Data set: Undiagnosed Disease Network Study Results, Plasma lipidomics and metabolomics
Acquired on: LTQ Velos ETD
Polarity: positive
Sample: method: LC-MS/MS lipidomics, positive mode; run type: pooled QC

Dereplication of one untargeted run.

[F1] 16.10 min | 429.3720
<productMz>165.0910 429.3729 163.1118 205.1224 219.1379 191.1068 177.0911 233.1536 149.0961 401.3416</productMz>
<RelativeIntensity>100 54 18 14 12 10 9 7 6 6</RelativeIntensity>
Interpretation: The ion is C29H49O2+. Likely class: Prenol lipids.
Peak assignments: 149.0961: C10H13O+ | 163.1118: C11H15O+ | 165.0910: C10H13O2+ | 177.0911: C11H13O2+ | 191.1068: C12H15O2+ | 205.1224: C13H17O2+ | 219.1379: C14H19O2+ | 233.1536: C15H21O2+ | 401.3416: C27H45O2+ (C2H4 lost) | 429.3729: C29H49O2+ precursor

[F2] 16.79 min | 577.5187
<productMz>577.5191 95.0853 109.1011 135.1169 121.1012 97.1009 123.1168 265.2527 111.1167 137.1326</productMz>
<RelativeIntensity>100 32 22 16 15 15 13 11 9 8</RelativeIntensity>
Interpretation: The ion is C37H69O4+.
Peak assignments: 95.0853: C7H11+ | 97.1009: C7H13+ | 109.1011: C8H13+ | 111.1167: C8H15+ | 121.1012: C9H13+ | 123.1168: C9H15+ | 135.1169: C10H15+ | 137.1326: C10H17+ | 265.2527: C18H33O+ | 577.5191: C37H69O4+ precursor

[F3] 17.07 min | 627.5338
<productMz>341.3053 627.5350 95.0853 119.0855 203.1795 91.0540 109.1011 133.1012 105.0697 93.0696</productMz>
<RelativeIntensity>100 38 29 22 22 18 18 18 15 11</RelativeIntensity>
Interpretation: The ion is C41H71O4+. Likely class: Glycerolipids.
Peak assignments: 91.0540: C7H7+ | 93.0696: C7H9+ | 95.0853: C7H11+ | 105.0697: C8H9+ | 109.1011: C8H13+ | 119.0855: C9H11+ | 133.1012: C10H13+ | 203.1795: C15H23+ | 341.3053: C21H41O3+ | 627.5350: C41H71O4+ precursor

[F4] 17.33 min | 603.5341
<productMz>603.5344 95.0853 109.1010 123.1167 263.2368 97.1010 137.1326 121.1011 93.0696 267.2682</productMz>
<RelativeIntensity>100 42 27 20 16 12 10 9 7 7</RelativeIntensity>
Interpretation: Ion C39H71O4+, likely [M+H-H2O]+ of C39H72O5; structure open. Likely class: Glycerolipids.
Peak assignments: 93.0696: C7H9+ | 95.0853: C7H11+ | 97.1010: C7H13+ | 109.1010: C8H13+ | 121.1011: C9H13+ | 123.1167: C9H15+ | 137.1326: C10H17+ | 263.2368: C18H31O+ | 267.2682: C18H35O+ | 603.5344: C39H71O4+ precursor

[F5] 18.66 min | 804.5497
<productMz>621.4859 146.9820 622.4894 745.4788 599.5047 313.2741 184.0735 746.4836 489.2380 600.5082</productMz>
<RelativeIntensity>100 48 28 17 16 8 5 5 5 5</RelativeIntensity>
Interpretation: Ion C44H80NNaO8P+, likely [M+Na]+ of C44H80NO8P; structure open. Likely class: Glycerophospholipids.
Peak assignments: 146.9820: C2H5NaO4P+ | 313.2741: C19H37O3+ | 489.2380: C25H39NaO6P+ | 599.5047: C39H67O4+ | 745.4788: C41H71NaO8P+ (C3H9N lost)

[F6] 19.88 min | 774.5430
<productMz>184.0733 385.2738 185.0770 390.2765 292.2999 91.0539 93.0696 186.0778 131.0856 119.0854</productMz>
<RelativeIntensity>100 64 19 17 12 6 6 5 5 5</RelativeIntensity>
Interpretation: The ion is C45H77NO7P+.
Peak assignments: 91.0539: C7H7+ | 93.0696: C7H9+ | 119.0854: C9H11+ | 131.0856: C10H11+ | 184.0733: C5H15NO4P+ | 292.2999: C20H38N+ | 385.2738: C25H37O3+ | 390.2765: C20H41NO4P+

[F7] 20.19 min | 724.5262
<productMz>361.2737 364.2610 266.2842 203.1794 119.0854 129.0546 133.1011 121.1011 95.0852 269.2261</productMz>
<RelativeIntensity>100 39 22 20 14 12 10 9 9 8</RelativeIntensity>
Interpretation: The ion is C41H75NO7P+.
Peak assignments: 95.0852: C7H11+ | 119.0854: C9H11+ | 121.1011: C9H13+ | 129.0546: C6H9O3+ | 133.1011: C10H13+ | 203.1794: C15H23+ | 266.2842: C18H36N+ | 269.2261: C20H29+ | 361.2737: C23H37O3+ | 364.2610: C18H39NO4P+

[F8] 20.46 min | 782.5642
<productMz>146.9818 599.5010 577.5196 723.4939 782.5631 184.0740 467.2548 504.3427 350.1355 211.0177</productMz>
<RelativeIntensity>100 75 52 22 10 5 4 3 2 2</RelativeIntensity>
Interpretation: Lipid PC 34:1 (C42H82NO8P, [M+Na]+); chains and positions are not fixed.
Peak assignments: 146.9818: C2H5NaO4P+ | 577.5196: C37H69O4+ | 723.4939: C39H73NaO8P+ (C3H9N lost) | 782.5631: C42H82NNaO8P+ precursor

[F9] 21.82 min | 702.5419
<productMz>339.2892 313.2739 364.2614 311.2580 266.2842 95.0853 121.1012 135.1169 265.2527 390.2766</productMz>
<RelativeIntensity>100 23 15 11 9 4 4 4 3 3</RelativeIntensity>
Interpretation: Ion C39H77NO7P+, likely [M+H]+ of C39H76NO7P; structure open. Likely class: Glycerophospholipids.
Peak assignments: 95.0853: C7H11+ | 266.2842: C18H36N+ | 311.2580: C19H35O3+ | 313.2739: C19H37O3+ | 339.2892: C21H39O3+ | 364.2614: C18H39NO4P+

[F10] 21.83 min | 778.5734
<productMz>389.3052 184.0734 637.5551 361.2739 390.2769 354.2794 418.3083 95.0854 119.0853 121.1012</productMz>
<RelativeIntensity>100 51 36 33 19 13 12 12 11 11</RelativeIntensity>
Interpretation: The ion is C45H81NO7P+. Likely class: Glycerophospholipids.
Peak assignments: 95.0854: C7H11+ | 119.0853: C9H11+ | 121.1012: C9H13+ | 184.0734: C5H15NO4P+ | 354.2794: C24H36NO+ | 361.2739: C23H37O3+ | 389.3052: C25H41O3+ | 390.2769: C20H41NO4P+ | 418.3083: C22H45NO4P+ | 637.5551: C43H73O3+

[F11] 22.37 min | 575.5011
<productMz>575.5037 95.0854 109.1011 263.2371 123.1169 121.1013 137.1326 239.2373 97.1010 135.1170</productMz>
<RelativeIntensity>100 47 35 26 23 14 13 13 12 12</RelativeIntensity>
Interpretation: Ion C37H67O4+, likely [M+H-H2O]+ of C37H68O5; structure open.
Peak assignments: 95.0854: C7H11+ | 97.1010: C7H13+ | 109.1011: C8H13+ | 121.1013: C9H13+ | 123.1169: C9H15+ | 135.1170: C10H15+ | 137.1326: C10H17+ | 239.2373: C16H31O+ | 263.2371: C18H31O+ | 575.5037: C37H67O4+ precursor

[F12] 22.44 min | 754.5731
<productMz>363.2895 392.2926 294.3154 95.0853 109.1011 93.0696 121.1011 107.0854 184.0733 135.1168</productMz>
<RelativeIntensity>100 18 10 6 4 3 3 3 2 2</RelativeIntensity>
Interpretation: The ion is C43H81NO7P+. Likely class: Glycerophospholipids.
Peak assignments: 95.0853: C7H11+ | 294.3154: C20H40N+ | 363.2895: C23H39O3+ | 392.2926: C20H43NO4P+

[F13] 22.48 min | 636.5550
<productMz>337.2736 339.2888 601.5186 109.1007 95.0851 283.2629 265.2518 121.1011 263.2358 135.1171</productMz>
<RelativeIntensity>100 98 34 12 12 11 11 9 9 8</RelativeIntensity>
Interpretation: Lipid: DG 18:1_18:2 (C39H70O5, [M+NH4]+). Chain lengths come from the fragments; sn-positions and double-bond positions are open.
Peak assignments: 95.0851: C7H11+ | 109.1007: C8H13+ | 121.1011: C9H13+ | 135.1171: C10H15+ | 263.2358: C18H31O+ | 265.2518: C18H33O+ | 283.2629: C18H35O2+ | 337.2736: C21H37O3+ | 339.2888: C21H39O3+ | 601.5186: C39H69O4+ (H2O + NH3 lost)

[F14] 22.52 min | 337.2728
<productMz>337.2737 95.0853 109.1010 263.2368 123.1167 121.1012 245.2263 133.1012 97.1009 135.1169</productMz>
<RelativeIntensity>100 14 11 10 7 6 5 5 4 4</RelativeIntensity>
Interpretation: The ion is C21H37O3+.
Peak assignments: 95.0853: C7H11+ | 97.1009: C7H13+ | 109.1010: C8H13+ | 121.1012: C9H13+ | 123.1167: C9H15+ | 133.1012: C10H13+ | 135.1169: C10H15+ | 245.2263: C18H29+ (C3H8O3 lost) | 263.2368: C18H31O+ (C3H6O2 lost) | 337.2737: C21H37O3+ precursor

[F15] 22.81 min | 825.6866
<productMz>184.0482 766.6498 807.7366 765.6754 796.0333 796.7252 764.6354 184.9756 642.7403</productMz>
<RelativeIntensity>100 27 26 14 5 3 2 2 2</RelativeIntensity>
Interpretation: No confident match or formula.

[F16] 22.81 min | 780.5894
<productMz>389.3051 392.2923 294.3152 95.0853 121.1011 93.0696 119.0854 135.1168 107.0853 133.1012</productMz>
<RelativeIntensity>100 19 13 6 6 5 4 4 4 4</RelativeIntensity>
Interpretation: The ion is C45H83NO7P+. Likely class: Glycerophospholipids.
Peak assignments: 93.0696: C7H9+ | 95.0853: C7H11+ | 119.0854: C9H11+ | 121.1011: C9H13+ | 294.3152: C20H40N+ | 389.3051: C25H41O3+ | 392.2923: C20H43NO4P+

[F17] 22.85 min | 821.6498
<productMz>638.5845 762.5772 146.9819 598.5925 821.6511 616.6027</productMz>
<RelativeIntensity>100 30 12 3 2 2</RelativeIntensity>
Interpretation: Ion C46H91N2NaO6P+, likely [M+Na]+ of C46H91N2O6P; structure open. Likely class: Sphingolipids.
Peak assignments: 146.9819: C2H5NaO4P+ | 762.5772: C43H82NNaO6P+ (C3H9N lost) | 821.6511: C46H91N2NaO6P+ precursor

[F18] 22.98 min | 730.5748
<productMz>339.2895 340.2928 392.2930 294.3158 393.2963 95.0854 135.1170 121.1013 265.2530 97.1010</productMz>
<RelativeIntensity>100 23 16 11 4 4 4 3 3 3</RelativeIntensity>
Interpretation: The ion is C41H81NO7P+. Likely class: Glycerophospholipids.
Peak assignments: 294.3158: C20H40N+ | 339.2895: C21H39O3+

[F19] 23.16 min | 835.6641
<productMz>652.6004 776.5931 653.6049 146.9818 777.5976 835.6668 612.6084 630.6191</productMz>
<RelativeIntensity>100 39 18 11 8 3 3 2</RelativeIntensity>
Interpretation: Lipid SM 42:2;O2 (C47H93N2O6P, [M+Na]+); chains and positions are not fixed.
Peak assignments: 146.9818: C2H5NaO4P+ | 776.5931: C44H84NNaO6P+ (C3H9N lost) | 835.6668: C47H93N2NaO6P+ precursor

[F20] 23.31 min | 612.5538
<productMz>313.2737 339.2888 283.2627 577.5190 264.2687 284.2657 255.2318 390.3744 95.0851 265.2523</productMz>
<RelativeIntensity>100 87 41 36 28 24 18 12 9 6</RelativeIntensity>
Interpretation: The ion is C37H74NO5+. Likely class: Glycerolipids.
Peak assignments: 95.0851: C7H11+ | 255.2318: C16H31O2+ | 264.2687: C18H34N+ | 265.2523: C18H33O+ | 283.2627: C18H35O2+ | 313.2737: C19H37O3+ | 339.2888: C21H39O3+ | 577.5190: C37H69O4+ (H2O + NH3 lost)

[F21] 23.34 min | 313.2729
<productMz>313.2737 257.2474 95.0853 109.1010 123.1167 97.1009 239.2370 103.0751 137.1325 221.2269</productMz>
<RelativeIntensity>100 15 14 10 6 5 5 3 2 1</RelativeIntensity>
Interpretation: The ion is C19H37O3+. Likely class: Glycerolipids. May be an in-source fragment of F20.
Peak assignments: 95.0853: C7H11+ | 97.1009: C7H13+ | 103.0751: C5H11O2+ | 109.1010: C8H13+ | 123.1167: C9H15+ | 137.1325: C10H17+ | 221.2269: C16H29+ (C3H8O3 lost) | 239.2370: C16H31O+ (C3H6O2 lost) | 257.2474: C16H33O2+ (C3H4O lost) | 313.2737: C19H37O3+ precursor

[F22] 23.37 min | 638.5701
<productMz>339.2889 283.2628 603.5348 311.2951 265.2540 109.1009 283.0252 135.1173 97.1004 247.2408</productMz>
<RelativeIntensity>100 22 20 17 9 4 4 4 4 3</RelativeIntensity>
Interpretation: Lipid: DG 18:1_18:1 (C39H72O5, [M+NH4]+).
Peak assignments: 109.1009: C8H13+ | 135.1173: C10H15+ | 283.2628: C18H35O2+ | 311.2951: C20H39O2+ | 339.2889: C21H39O3+ | 603.5348: C39H71O4+ (H2O + NH3 lost)

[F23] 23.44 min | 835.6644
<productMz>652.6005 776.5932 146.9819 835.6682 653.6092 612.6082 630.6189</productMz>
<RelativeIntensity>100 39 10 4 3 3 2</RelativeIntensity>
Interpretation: Lipid SM 42:2;O2 (C47H93N2O6P, [M+Na]+); chains and positions are not fixed.
Peak assignments: 146.9819: C2H5NaO4P+ | 776.5932: C44H84NNaO6P+ (C3H9N lost) | 835.6682: C47H93N2NaO6P+ precursor

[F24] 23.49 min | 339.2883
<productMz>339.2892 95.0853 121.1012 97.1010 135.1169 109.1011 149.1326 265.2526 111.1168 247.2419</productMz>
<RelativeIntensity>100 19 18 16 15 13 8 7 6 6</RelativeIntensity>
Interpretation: The ion is C21H39O3+. Possibly formed in the source.
Peak assignments: 95.0853: C7H11+ | 97.1010: C7H13+ | 109.1011: C8H13+ | 111.1168: C8H15+ | 121.1012: C9H13+ | 135.1169: C10H15+ | 149.1326: C11H17+ | 247.2419: C18H31+ (C3H8O3 lost) | 265.2526: C18H33O+ (C3H6O2 lost) | 339.2892: C21H39O3+ precursor

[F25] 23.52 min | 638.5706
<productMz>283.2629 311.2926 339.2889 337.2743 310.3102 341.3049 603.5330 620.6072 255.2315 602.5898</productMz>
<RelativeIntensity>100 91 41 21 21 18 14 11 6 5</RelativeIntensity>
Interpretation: The ion is C39H76NO5+.
Peak assignments: 255.2315: C16H31O2+ | 283.2629: C18H35O2+ | 310.3102: C20H40NO+ | 337.2743: C21H37O3+ | 339.2889: C21H39O3+ | 341.3049: C21H41O3+ | 603.5330: C39H71O4+ (H2O + NH3 lost)

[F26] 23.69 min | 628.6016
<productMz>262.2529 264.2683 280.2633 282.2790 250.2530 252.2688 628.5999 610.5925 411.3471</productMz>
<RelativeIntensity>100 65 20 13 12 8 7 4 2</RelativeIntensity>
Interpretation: Lipid: Cer 42:3;O2 (C42H79NO3, [M+H-H2O]+). Only the total of carbons and double bonds is known.
Peak assignments: 250.2530: C17H32N+ | 252.2688: C17H34N+ | 262.2529: C18H32N+ | 264.2683: C18H34N+ | 280.2633: C18H34NO+ | 282.2790: C18H36NO+ | 610.5925: C42H76NO+ (H2O lost) | 628.5999: C42H78NO2+ precursor

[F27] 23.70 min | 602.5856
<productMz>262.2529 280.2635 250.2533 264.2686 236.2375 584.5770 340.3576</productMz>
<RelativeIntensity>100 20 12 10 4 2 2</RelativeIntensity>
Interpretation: The ion is C40H76NO2+. Likely class: Fatty Acyls.
Peak assignments: 236.2375: C16H30N+ | 250.2533: C17H32N+ | 262.2529: C18H32N+ | 264.2686: C18H34N+ | 280.2635: C18H34NO+

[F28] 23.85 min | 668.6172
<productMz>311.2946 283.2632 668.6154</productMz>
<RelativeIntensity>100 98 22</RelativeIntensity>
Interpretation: Best ion formula, uncertain: C41H82NO5+.
Peak assignments: 283.2632: C18H35O2+ | 311.2946: C20H39O2+ | 668.6154: C41H82NO5+ precursor

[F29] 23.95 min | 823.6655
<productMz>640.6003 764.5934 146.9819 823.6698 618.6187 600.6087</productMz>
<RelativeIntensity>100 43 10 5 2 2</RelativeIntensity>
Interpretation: Ion C46H93N2NaO6P+, likely [M+Na]+ of C46H93N2O6P; structure open. Likely class: Sphingolipids.
Peak assignments: 146.9819: C2H5NaO4P+ | 764.5934: C43H84NNaO6P+ (C3H9N lost) | 823.6698: C46H93N2NaO6P+ precursor

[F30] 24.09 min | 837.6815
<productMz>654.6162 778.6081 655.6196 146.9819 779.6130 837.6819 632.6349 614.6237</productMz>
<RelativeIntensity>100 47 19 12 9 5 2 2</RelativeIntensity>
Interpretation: Ion C47H95N2NaO6P+, likely [M+Na]+ of C47H95N2O6P; structure open. Likely class: Sphingolipids.
Peak assignments: 146.9819: C2H5NaO4P+ | 778.6081: C44H86NNaO6P+ (C3H9N lost) | 837.6819: C47H95N2NaO6P+ precursor

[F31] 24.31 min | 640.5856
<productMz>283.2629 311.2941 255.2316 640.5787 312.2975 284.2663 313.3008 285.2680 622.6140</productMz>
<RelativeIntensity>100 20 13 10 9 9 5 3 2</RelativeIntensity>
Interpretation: Best ion formula, uncertain: C39H78NO5+.
Peak assignments: 255.2316: C16H31O2+ | 283.2629: C18H35O2+ | 311.2941: C20H39O2+

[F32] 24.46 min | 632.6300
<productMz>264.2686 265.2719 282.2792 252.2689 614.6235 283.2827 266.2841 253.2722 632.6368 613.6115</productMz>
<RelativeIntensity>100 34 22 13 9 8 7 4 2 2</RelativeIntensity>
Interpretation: Cer 18:1;O2/24:0, C42H83NO3, [M+H-H2O]+; ceramide by its class-specific fragments. Double-bond positions are not determined.
Peak assignments: 252.2689: C17H34N+ | 264.2686: C18H34N+ | 266.2841: C18H36N+ | 282.2792: C18H36NO+ | 614.6235: C42H80NO+ (H2O lost) | 632.6368: C42H82NO2+ precursor

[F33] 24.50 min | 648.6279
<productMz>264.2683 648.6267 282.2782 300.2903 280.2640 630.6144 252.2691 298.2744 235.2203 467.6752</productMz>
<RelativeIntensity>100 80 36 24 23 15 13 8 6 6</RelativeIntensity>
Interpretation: Fragments are those of a ceramide. Mass fits Cer 18:1;O2/24:1, C42H81NO3, as [M+H]+.
Peak assignments: 252.2691: C17H34N+ | 264.2683: C18H34N+ | 280.2640: C18H34NO+ | 282.2782: C18H36NO+ | 298.2744: C18H36NO2+ | 300.2903: C18H38NO2+ | 648.6267: C42H82NO3+ precursor

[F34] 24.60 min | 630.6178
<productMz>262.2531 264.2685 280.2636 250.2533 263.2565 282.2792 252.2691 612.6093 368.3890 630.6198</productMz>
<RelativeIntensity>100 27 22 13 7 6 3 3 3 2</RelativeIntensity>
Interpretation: The ion is C42H80NO2+. Likely class: Fatty Acyls.
Peak assignments: 250.2533: C17H32N+ | 262.2531: C18H32N+ | 264.2685: C18H34N+ | 280.2636: C18H34NO+ | 282.2792: C18H36NO+ | 630.6198: C42H80NO2+ precursor

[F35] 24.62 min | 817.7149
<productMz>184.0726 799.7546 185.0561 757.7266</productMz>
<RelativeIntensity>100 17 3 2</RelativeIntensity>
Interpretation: Level 3: SM 42:0;O2 | C47H97N2O6P | [M+H]+. Only the total of carbons and double bonds is known.
Peak assignments: 184.0726: C5H15NO4P+

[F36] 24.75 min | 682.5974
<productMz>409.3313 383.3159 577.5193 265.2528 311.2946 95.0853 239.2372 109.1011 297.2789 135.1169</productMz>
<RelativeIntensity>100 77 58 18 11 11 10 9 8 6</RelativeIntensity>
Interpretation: Ion C41H80NO6+, likely [M+NH4]+ of C41H76O6; structure open. Likely class: Glycerolipids.
Peak assignments: 95.0853: C7H11+ | 109.1011: C8H13+ | 135.1169: C10H15+ | 239.2372: C16H31O+ | 265.2528: C18H33O+ | 297.2789: C19H37O2+ | 311.2946: C20H39O2+ | 383.3159: C23H43O4+ | 409.3313: C25H45O4+ | 577.5193: C37H69O4+

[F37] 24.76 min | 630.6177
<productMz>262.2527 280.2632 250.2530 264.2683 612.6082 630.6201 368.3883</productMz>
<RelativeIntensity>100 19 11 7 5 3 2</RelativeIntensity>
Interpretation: The ion is C42H80NO2+. Likely class: Fatty Acyls.
Peak assignments: 250.2530: C17H32N+ | 262.2527: C18H32N+ | 264.2683: C18H34N+ | 280.2632: C18H34NO+ | 612.6082: C42H78NO+ (H2O lost) | 630.6201: C42H80NO2+ precursor

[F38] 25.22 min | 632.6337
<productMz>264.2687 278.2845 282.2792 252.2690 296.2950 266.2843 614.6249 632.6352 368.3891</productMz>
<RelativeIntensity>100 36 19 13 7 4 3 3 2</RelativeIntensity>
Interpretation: ceramide; Cer 42:1;O2; C42H83NO3; [M+H-H2O]+.
Peak assignments: 252.2690: C17H34N+ | 264.2687: C18H34N+ | 266.2843: C18H36N+ | 278.2845: C19H36N+ | 282.2792: C18H36NO+ | 296.2950: C19H38NO+ | 632.6352: C42H82NO2+ precursor
